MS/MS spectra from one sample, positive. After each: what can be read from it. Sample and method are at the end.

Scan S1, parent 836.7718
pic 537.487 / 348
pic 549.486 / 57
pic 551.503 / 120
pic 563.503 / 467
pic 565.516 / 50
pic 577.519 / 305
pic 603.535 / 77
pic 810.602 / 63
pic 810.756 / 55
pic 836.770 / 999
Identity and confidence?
Level 3: TG 49:1 | C52H98O6 | [M+NH4]+. tR 10.4 min.
Peak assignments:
  836.770 = C52H102NO6+ precursor
  810.756 = C50H100NO6+ (loss of C2H2)
  577.519 = C37H69O4+
  565.516 = C36H69O4+
  563.503 = C36H67O4+
  551.503 = C35H67O4+
  549.486 = C35H65O4+
  537.487 = C34H65O4+

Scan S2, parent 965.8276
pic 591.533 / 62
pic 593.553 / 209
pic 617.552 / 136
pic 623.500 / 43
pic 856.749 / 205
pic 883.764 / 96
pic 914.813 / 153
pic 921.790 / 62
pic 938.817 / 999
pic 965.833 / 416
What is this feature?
The ion is C61H109N2O6+. Another ion of the same compound would help confirm this. Confidence 0.91. tR 10.5 min.
Peak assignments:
  965.833 = C61H109N2O6+ precursor
  938.817 = C60H108NO6+ (loss of HCN)
  921.790 = C60H105O6+ (loss of CH4N2)
  883.764 = C59H99N2O3+ (loss of C2H10O3)
  856.749 = C58H98NO3+ (loss of C3H11NO3)
  617.552 = C40H73O4+

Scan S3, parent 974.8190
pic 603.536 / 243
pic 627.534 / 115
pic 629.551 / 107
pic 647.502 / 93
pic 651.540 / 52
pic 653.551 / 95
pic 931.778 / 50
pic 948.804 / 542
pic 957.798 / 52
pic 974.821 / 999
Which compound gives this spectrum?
The ion is C63H108NO6+. Confidence 0.94. tR 10.3 min.
Peak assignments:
  974.821 = C63H108NO6+ precursor
  948.804 = C61H106NO6+ (loss of C2H2)
  931.778 = C61H103O6+ (loss of C2H5N)
  653.551 = C43H73O4+
  647.502 = C43H67O4+
  629.551 = C41H73O4+
  627.534 = C41H71O4+
  603.536 = C39H71O4+

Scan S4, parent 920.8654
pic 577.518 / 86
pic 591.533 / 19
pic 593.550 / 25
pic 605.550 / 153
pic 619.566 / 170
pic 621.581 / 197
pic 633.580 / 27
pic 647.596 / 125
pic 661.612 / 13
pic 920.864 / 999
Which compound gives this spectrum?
Lipid: TG 55:1 (C58H110O6, [M+NH4]+). Sum composition; the individual chains are not resolved. tR 11.1 min.
Peak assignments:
  920.864 = C58H114NO6+ precursor
  661.612 = C43H81O4+
  647.596 = C42H79O4+
  633.580 = C41H77O4+
  621.581 = C40H77O4+
  619.566 = C40H75O4+
  605.550 = C39H73O4+
  593.550 = C38H73O4+
  591.533 = C38H71O4+
  577.518 = C37H69O4+

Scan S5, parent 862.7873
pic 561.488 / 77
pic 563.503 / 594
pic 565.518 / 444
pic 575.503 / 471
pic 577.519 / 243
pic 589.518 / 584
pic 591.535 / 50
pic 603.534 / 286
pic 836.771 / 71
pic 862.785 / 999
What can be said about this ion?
Level 3: TG 51:2 | C54H100O6 | [M+NH4]+. tR 10.4 min.
Peak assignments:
  862.785 = C54H104NO6+ precursor
  836.771 = C52H102NO6+ (loss of C2H2)
  603.534 = C39H71O4+
  591.535 = C38H71O4+
  589.518 = C38H69O4+
  577.519 = C37H69O4+
  575.503 = C37H67O4+
  565.518 = C36H69O4+
  563.503 = C36H67O4+
  561.488 = C36H65O4+

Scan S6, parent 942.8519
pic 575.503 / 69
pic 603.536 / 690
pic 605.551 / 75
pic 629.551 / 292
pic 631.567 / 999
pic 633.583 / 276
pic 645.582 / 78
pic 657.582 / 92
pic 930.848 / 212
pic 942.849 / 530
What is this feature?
The ion is C60H112NO6+. Confidence 0.98. tR 10.8 min.
Peak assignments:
  942.849 = C60H112NO6+ precursor
  657.582 = C43H77O4+
  645.582 = C42H77O4+
  633.583 = C41H77O4+
  631.567 = C41H75O4+
  629.551 = C41H73O4+
  605.551 = C39H73O4+
  603.536 = C39H71O4+
  575.503 = C37H67O4+

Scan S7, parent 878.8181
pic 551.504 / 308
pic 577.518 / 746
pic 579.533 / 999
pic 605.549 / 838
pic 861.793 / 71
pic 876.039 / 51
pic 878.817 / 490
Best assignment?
triacylglycerol; TG 52:1; C55H104O6; [M+NH4]+. tR 10.7 min.
Peak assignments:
  878.817 = C55H108NO6+ precursor
  861.793 = C55H105O6+ (loss of NH3)
  605.549 = C39H73O4+
  579.533 = C37H71O4+
  577.518 = C37H69O4+
  551.504 = C35H67O4+

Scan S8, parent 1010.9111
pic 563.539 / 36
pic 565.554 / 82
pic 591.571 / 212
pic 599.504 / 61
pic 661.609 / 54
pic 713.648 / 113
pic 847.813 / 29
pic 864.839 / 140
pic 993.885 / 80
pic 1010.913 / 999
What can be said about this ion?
The ion is C65H120NO6+. Confidence 0.93. tR 11.2 min.
Peak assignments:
  1010.913 = C65H120NO6+ precursor
  993.885 = C65H117O6+ (loss of NH3)
  864.839 = C55H110NO5+ (loss of C10H10O)
  847.813 = C55H107O5+ (loss of C10H13NO)
  713.648 = C47H85O4+
  661.609 = C43H81O4+
  599.504 = C39H67O4+
  591.571 = C39H75O3+
  565.554 = C37H73O3+
  563.539 = C37H71O3+

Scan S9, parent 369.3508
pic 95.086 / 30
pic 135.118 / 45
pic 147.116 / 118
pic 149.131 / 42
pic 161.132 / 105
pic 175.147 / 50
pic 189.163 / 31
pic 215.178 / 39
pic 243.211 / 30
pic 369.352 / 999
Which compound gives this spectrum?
The ion is C27H45+. Confidence 1.00. tR 10.8 min.
Peak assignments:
  369.352 = C27H45+ precursor
  243.211 = C18H27+ (loss of C9H18)
  215.178 = C16H23+ (loss of C11H22)
  189.163 = C14H21+ (loss of C13H24)
  175.147 = C13H19+ (loss of C14H26)
  161.132 = C12H17+
  147.116 = C11H15+
  95.086 = C7H11+

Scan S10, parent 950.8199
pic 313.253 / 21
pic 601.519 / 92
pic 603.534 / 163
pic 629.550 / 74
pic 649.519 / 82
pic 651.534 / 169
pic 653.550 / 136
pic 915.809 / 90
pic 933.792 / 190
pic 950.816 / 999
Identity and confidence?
The ion is C61H108NO6+. Class: Glycerolipids. Confidence 1.00. tR 10.4 min.
Peak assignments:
  950.816 = C61H108NO6+ precursor
  933.792 = C61H105O6+ (loss of NH3)
  915.809 = C61H105NO4+•
  653.550 = C43H73O4+
  651.534 = C43H71O4+
  649.519 = C43H69O4+
  629.550 = C41H73O4+
  603.534 = C39H71O4+
  601.519 = C39H69O4+
  313.253 = C22H33O+

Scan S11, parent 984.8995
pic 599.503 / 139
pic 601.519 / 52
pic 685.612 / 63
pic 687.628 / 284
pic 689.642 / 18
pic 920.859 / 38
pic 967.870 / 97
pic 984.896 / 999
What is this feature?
[M+NH4]+ of TG 60:4, C63H114O6 (rule-based lipid annotation). tR 11.1 min.
Peak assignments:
  984.896 = C63H118NO6+ precursor
  967.870 = C63H115O6+ (loss of NH3)
  920.859 = C58H114NO6+ (loss of C5H4)
  689.642 = C45H85O4+
  687.628 = C45H83O4+
  685.612 = C45H81O4+
  601.519 = C39H69O4+
  599.503 = C39H67O4+

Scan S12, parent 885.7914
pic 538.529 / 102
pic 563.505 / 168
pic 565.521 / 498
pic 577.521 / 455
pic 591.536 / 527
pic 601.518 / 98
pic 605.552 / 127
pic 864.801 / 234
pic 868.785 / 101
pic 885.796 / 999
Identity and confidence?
Likely formula C57H104O6 ([M+H]+, ion C57H105O6+). Confidence 0.94. tR 10.7 min.
Peak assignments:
  885.796 = C57H105O6+ precursor
  868.785 = C57H104O5+•
  605.552 = C39H73O4+
  601.518 = C39H69O4+
  591.536 = C38H71O4+
  577.521 = C37H69O4+
  565.521 = C36H69O4+
  563.505 = C36H67O4+

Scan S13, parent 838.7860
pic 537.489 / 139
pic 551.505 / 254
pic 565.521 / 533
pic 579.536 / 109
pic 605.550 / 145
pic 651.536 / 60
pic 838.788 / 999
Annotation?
Lipid: TG 49:0 (C52H100O6, [M+NH4]+). tR 10.6 min.
Peak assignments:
  838.788 = C52H104NO6+ precursor
  579.536 = C37H71O4+
  565.521 = C36H69O4+
  551.505 = C35H67O4+
  537.489 = C34H65O4+

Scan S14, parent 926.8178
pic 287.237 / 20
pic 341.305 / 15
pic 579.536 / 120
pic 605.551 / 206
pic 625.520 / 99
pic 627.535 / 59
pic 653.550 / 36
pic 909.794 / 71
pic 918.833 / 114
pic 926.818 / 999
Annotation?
triacylglycerol; TG 56:5; C59H104O6; [M+NH4]+. tR 10.6 min.
Peak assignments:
  926.818 = C59H108NO6+ precursor
  909.794 = C59H105O6+ (loss of NH3)
  653.550 = C43H73O4+
  627.535 = C41H71O4+
  625.520 = C41H69O4+
  605.551 = C39H73O4+
  579.536 = C37H71O4+
  341.305 = C21H41O3+
  287.237 = C20H31O+

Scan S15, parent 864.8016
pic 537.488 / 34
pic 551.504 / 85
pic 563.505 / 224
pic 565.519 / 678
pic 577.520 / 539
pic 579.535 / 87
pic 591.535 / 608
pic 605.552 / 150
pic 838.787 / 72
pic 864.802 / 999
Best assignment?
Lipid: TG 51:1 (C54H102O6, [M+NH4]+). tR 10.7 min.
Peak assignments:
  864.802 = C54H106NO6+ precursor
  838.787 = C52H104NO6+ (loss of C2H2)
  605.552 = C39H73O4+
  591.535 = C38H71O4+
  579.535 = C37H71O4+
  577.520 = C37H69O4+
  565.519 = C36H69O4+
  563.505 = C36H67O4+
  551.504 = C35H67O4+
  537.488 = C34H65O4+

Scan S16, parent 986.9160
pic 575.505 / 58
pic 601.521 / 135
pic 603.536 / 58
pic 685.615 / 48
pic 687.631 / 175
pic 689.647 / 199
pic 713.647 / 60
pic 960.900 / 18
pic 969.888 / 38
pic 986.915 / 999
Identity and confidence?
[M+NH4]+ of TG 60:3, C63H116O6 (rule-based lipid annotation). tR 11.3 min.
Peak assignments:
  986.915 = C63H120NO6+ precursor
  969.888 = C63H117O6+ (loss of NH3)
  960.900 = C61H118NO6+ (loss of C2H2)
  713.647 = C47H85O4+
  689.647 = C45H85O4+
  687.631 = C45H83O4+
  685.615 = C45H81O4+
  603.536 = C39H71O4+
  601.521 = C39H69O4+
  575.505 = C37H67O4+

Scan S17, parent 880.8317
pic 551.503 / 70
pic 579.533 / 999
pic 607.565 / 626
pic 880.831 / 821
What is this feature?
Level 3: TG 52:0 | C55H106O6 | [M+NH4]+. tR 11.0 min.
Peak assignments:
  880.831 = C55H110NO6+ precursor
  607.565 = C39H75O4+
  579.533 = C37H71O4+
  551.503 = C35H67O4+

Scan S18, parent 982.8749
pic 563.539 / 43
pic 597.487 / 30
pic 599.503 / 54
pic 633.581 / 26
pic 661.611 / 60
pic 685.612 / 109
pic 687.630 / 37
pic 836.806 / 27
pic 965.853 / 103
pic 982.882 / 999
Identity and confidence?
The ion is C63H116NO6+. Class: Glycerolipids. Confidence 0.99. tR 11.0 min.
Peak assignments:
  982.882 = C63H116NO6+ precursor
  965.853 = C63H113O6+ (loss of NH3)
  836.806 = C53H106NO5+ (loss of C10H10O)
  687.630 = C45H83O4+
  685.612 = C45H81O4+
  661.611 = C43H81O4+
  633.581 = C41H77O4+
  599.503 = C39H67O4+
  597.487 = C39H65O4+
  563.539 = C37H71O3+

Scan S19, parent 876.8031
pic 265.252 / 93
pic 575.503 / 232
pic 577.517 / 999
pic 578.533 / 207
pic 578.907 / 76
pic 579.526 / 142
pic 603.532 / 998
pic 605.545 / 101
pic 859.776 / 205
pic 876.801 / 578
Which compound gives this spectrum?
[M+NH4]+ of TG 52:2, C55H102O6 (rule-based lipid annotation). tR 10.5 min.
Peak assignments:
  876.801 = C55H106NO6+ precursor
  859.776 = C55H103O6+ (loss of NH3)
  603.532 = C39H71O4+
  577.517 = C37H69O4+
  575.503 = C37H67O4+
  265.252 = C18H33O+

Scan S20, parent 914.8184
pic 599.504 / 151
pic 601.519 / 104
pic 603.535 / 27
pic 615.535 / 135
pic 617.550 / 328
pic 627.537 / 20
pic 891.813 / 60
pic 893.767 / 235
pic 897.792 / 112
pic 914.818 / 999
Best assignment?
triacylglycerol; TG 55:4; C58H104O6; [M+NH4]+. tR 10.5 min.
Peak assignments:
  914.818 = C58H108NO6+ precursor
  897.792 = C58H105O6+ (loss of NH3)
  627.537 = C41H71O4+
  617.550 = C40H73O4+
  615.535 = C40H71O4+
  603.535 = C39H71O4+
  601.519 = C39H69O4+
  599.504 = C39H67O4+

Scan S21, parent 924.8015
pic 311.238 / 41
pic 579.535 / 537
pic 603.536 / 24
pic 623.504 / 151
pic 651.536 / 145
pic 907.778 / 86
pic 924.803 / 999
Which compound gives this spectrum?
[M+NH4]+ of TG 56:6, C59H102O6 (rule-based lipid annotation). tR 10.5 min.
Peak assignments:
  924.803 = C59H106NO6+ precursor
  907.778 = C59H103O6+ (loss of NH3)
  651.536 = C43H71O4+
  623.504 = C41H67O4+
  603.536 = C39H71O4+
  579.535 = C37H71O4+
  311.238 = C22H31O+

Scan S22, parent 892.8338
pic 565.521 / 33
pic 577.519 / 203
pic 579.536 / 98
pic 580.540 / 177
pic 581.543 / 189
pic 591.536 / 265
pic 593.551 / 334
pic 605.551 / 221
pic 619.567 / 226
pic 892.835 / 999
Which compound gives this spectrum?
[M+NH4]+ of TG 53:1, C56H106O6 (rule-based lipid annotation). Only the total of carbons and double bonds is known. tR 10.9 min.
Peak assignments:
  892.835 = C56H110NO6+ precursor
  619.567 = C40H75O4+
  605.551 = C39H73O4+
  593.551 = C38H73O4+
  591.536 = C38H71O4+
  579.536 = C37H71O4+
  577.519 = C37H69O4+
  565.521 = C36H69O4+

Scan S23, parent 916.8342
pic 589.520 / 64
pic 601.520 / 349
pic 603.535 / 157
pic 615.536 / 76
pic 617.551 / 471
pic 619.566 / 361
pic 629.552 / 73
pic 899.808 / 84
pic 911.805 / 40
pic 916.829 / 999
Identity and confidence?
Lipid: TG 55:3 (C58H106O6, [M+NH4]+). tR 10.7 min.
Peak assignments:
  916.829 = C58H110NO6+ precursor
  899.808 = C58H107O6+ (loss of NH3)
  629.552 = C41H73O4+
  619.566 = C40H75O4+
  617.551 = C40H73O4+
  615.536 = C40H71O4+
  603.535 = C39H71O4+
  601.520 = C39H69O4+
  589.520 = C38H69O4+

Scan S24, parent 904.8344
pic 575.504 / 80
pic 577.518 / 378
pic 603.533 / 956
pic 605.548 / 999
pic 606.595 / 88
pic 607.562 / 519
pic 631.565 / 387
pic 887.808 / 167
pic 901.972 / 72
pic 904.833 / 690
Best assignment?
triacylglycerol; TG 54:2; C57H106O6; [M+NH4]+. tR 10.8 min.
Peak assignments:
  904.833 = C57H110NO6+ precursor
  887.808 = C57H107O6+ (loss of NH3)
  631.565 = C41H75O4+
  607.562 = C39H75O4+
  605.548 = C39H73O4+
  603.533 = C39H71O4+
  577.518 = C37H69O4+
  575.504 = C37H67O4+

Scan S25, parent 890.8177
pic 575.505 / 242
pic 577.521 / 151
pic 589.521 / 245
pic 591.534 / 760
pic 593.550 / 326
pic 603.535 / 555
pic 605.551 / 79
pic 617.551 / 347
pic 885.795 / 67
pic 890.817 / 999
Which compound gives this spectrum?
Level 3: TG 53:2 | C56H104O6 | [M+NH4]+. tR 10.7 min.
Peak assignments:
  890.817 = C56H108NO6+ precursor
  617.551 = C40H73O4+
  605.551 = C39H73O4+
  603.535 = C39H71O4+
  593.550 = C38H73O4+
  591.534 = C38H71O4+
  589.521 = C38H69O4+
  577.521 = C37H69O4+
  575.505 = C37H67O4+

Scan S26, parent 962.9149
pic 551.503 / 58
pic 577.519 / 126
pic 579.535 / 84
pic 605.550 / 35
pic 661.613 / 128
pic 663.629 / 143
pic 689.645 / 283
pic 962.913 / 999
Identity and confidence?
triacylglycerol; TG 58:1; C61H116O6; [M+NH4]+. tR 11.5 min.
Peak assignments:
  962.913 = C61H120NO6+ precursor
  689.645 = C45H85O4+
  663.629 = C43H83O4+
  661.613 = C43H81O4+
  605.550 = C39H73O4+
  579.535 = C37H71O4+
  577.519 = C37H69O4+
  551.503 = C35H67O4+

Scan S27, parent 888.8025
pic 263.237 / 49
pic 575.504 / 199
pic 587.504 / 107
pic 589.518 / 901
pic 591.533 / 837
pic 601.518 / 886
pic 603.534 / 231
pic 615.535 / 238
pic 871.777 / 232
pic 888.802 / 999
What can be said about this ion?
triacylglycerol; TG 53:3; C56H102O6; [M+NH4]+. tR 10.5 min.
Peak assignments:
  888.802 = C56H106NO6+ precursor
  871.777 = C56H103O6+ (loss of NH3)
  615.535 = C40H71O4+
  603.534 = C39H71O4+
  601.518 = C39H69O4+
  591.533 = C38H71O4+
  589.518 = C38H69O4+
  587.504 = C38H67O4+
  575.504 = C37H67O4+
  263.237 = C18H31O+

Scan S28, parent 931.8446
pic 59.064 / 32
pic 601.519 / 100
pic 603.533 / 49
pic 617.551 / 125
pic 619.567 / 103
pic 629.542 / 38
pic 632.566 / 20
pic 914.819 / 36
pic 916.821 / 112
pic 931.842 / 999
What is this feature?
The ion is C58H111N2O6+. Another ion of the same compound would help confirm this. Confidence 0.96. tR 10.7 min.
Peak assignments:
  931.842 = C58H111N2O6+ precursor
  916.821 = C57H108N2O6+•
  914.819 = C58H108NO6+ (loss of NH3)
  629.542 = C36H73N2O6+
  619.567 = C40H75O4+
  617.551 = C40H73O4+
  601.519 = C39H69O4+

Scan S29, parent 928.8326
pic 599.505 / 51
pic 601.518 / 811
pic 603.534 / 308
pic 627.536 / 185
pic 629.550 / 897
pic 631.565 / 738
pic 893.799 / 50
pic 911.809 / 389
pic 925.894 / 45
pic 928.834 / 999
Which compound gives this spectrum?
[M+NH4]+ of TG 56:4, C59H106O6 (rule-based lipid annotation). tR 10.6 min.
Peak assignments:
  928.834 = C59H110NO6+ precursor
  911.809 = C59H107O6+ (loss of NH3)
  893.799 = C59H105O5+ (loss of H2O + NH3)
  631.565 = C41H75O4+
  629.550 = C41H73O4+
  627.536 = C41H71O4+
  603.534 = C39H71O4+
  601.518 = C39H69O4+
  599.505 = C39H67O4+

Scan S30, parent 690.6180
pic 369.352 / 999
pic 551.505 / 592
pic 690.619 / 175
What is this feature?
The ion is C47H80NO2+. Confidence 1.00. tR 10.5 min.
Peak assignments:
  690.619 = C47H80NO2+ precursor
  551.505 = C38H65NO+•
  369.352 = C27H45+

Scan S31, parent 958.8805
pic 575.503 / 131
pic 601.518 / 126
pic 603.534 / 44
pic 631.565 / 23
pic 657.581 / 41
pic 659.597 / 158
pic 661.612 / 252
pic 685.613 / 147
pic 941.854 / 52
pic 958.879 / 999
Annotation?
Level 3: TG 58:3 | C61H112O6 | [M+NH4]+. tR 11.1 min.
Peak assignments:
  958.879 = C61H116NO6+ precursor
  941.854 = C61H113O6+ (loss of NH3)
  685.613 = C45H81O4+
  661.612 = C43H81O4+
  659.597 = C43H79O4+
  657.581 = C43H77O4+
  631.565 = C41H75O4+
  603.534 = C39H71O4+
  601.518 = C39H69O4+
  575.503 = C37H67O4+

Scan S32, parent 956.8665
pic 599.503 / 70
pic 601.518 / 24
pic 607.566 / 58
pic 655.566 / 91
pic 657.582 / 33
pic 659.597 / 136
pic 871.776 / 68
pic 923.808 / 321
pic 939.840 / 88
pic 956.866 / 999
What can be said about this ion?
[M+NH4]+ of TG 58:4, C61H110O6 (rule-based lipid annotation). tR 10.9 min.
Peak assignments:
  956.866 = C61H114NO6+ precursor
  939.840 = C61H111O6+ (loss of NH3)
  871.776 = C56H103O6+ (loss of C5H11N)
  659.597 = C43H79O4+
  657.582 = C43H77O4+
  655.566 = C43H75O4+
  607.566 = C39H75O4+
  601.518 = C39H69O4+
  599.503 = C39H67O4+

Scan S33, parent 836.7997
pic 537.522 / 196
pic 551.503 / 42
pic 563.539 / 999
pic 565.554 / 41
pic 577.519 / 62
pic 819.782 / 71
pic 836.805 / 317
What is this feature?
Best ion formula, uncertain: C53H106NO5+. tR 10.9 min.
Peak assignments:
  836.805 = C53H106NO5+ precursor
  819.782 = C53H103O5+ (loss of NH3)
  565.554 = C37H73O3+
  563.539 = C37H71O3+
  551.503 = C35H67O4+
  537.522 = C35H69O3+

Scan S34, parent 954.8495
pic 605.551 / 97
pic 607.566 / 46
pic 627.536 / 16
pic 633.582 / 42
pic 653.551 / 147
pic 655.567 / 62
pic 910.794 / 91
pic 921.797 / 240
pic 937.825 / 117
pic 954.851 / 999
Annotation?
[M+NH4]+ of TG 58:5, C61H108O6 (rule-based lipid annotation). tR 10.7 min.
Peak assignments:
  954.851 = C61H112NO6+ precursor
  937.825 = C61H109O6+ (loss of NH3)
  910.794 = C59H106O6+•
  655.567 = C43H75O4+
  653.551 = C43H73O4+
  633.582 = C41H77O4+
  627.536 = C41H71O4+
  607.566 = C39H75O4+
  605.551 = C39H73O4+

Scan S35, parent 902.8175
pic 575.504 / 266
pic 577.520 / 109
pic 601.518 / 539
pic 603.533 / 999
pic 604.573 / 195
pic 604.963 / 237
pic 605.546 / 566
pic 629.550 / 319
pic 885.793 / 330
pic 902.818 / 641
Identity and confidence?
triacylglycerol; TG 54:3; C57H104O6; [M+NH4]+. tR 10.6 min.
Peak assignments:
  902.818 = C57H108NO6+ precursor
  885.793 = C57H105O6+ (loss of NH3)
  629.550 = C41H73O4+
  605.546 = C39H73O4+
  603.533 = C39H71O4+
  601.518 = C39H69O4+
  577.520 = C37H69O4+
  575.504 = C37H67O4+

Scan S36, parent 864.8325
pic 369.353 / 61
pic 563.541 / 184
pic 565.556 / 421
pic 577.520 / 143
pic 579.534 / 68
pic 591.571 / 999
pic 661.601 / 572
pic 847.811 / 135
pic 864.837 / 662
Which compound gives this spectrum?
Best ion formula, uncertain: C55H110NO5+. tR 11.2 min.
Peak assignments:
  864.837 = C55H110NO5+ precursor
  847.811 = C55H107O5+ (loss of NH3)
  591.571 = C39H75O3+
  579.534 = C37H71O4+
  565.556 = C37H73O3+
  563.541 = C37H71O3+
  369.353 = C27H45+

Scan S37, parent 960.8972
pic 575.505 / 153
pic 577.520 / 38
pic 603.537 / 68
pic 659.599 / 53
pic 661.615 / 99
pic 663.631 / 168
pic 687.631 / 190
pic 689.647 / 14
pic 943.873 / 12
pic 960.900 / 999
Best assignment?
[M+NH4]+ of TG 58:2, C61H114O6 (rule-based lipid annotation). tR 11.3 min.
Peak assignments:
  960.900 = C61H118NO6+ precursor
  943.873 = C61H115O6+ (loss of NH3)
  689.647 = C45H85O4+
  687.631 = C45H83O4+
  663.631 = C43H83O4+
  661.615 = C43H81O4+
  659.599 = C43H79O4+
  603.537 = C39H71O4+
  577.520 = C37H69O4+
  575.505 = C37H67O4+

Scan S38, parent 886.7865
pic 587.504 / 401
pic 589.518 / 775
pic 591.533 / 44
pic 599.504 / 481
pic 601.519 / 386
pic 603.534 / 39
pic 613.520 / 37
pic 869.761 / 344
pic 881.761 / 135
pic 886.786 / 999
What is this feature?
triacylglycerol; TG 53:4; C56H100O6; [M+NH4]+. tR 10.3 min.
Peak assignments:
  886.786 = C56H104NO6+ precursor
  869.761 = C56H101O6+ (loss of NH3)
  613.520 = C40H69O4+
  603.534 = C39H71O4+
  601.519 = C39H69O4+
  599.504 = C39H67O4+
  591.533 = C38H71O4+
  589.518 = C38H69O4+
  587.504 = C38H67O4+

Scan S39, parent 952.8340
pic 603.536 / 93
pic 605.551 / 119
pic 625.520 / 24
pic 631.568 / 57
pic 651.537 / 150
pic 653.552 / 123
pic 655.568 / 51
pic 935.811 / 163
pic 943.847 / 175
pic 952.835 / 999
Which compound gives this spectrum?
[M+NH4]+ of TG 58:6, C61H106O6 (rule-based lipid annotation). tR 10.6 min.
Peak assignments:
  952.835 = C61H110NO6+ precursor
  935.811 = C61H107O6+ (loss of NH3)
  655.568 = C43H75O4+
  653.552 = C43H73O4+
  651.537 = C43H71O4+
  631.568 = C41H75O4+
  625.520 = C41H69O4+
  605.551 = C39H73O4+
  603.536 = C39H71O4+

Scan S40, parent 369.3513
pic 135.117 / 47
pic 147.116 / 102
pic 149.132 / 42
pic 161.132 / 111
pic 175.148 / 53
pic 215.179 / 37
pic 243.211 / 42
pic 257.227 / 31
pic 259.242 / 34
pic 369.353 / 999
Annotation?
The ion is C27H45+. Class: Steroids and steroid derivatives. Confidence 1.00. tR 11.1 min.
Peak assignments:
  369.353 = C27H45+ precursor
  259.242 = C19H31+ (loss of C8H14)
  257.227 = C19H29+ (loss of C8H16)
  243.211 = C18H27+ (loss of C9H18)
  215.179 = C16H23+ (loss of C11H22)
  175.148 = C13H19+ (loss of C14H26)
  161.132 = C12H17+
  149.132 = C11H17+
  147.116 = C11H15+
  135.117 = C10H15+

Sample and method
Species: Rattus norvegicus
Study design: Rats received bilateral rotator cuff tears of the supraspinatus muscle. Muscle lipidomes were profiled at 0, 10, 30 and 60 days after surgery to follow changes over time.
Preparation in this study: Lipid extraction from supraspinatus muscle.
This injection: time: 0 days after surgery; health: rotator cuff tear; setting: right shoulder; material: supraspinatus muscle
Study: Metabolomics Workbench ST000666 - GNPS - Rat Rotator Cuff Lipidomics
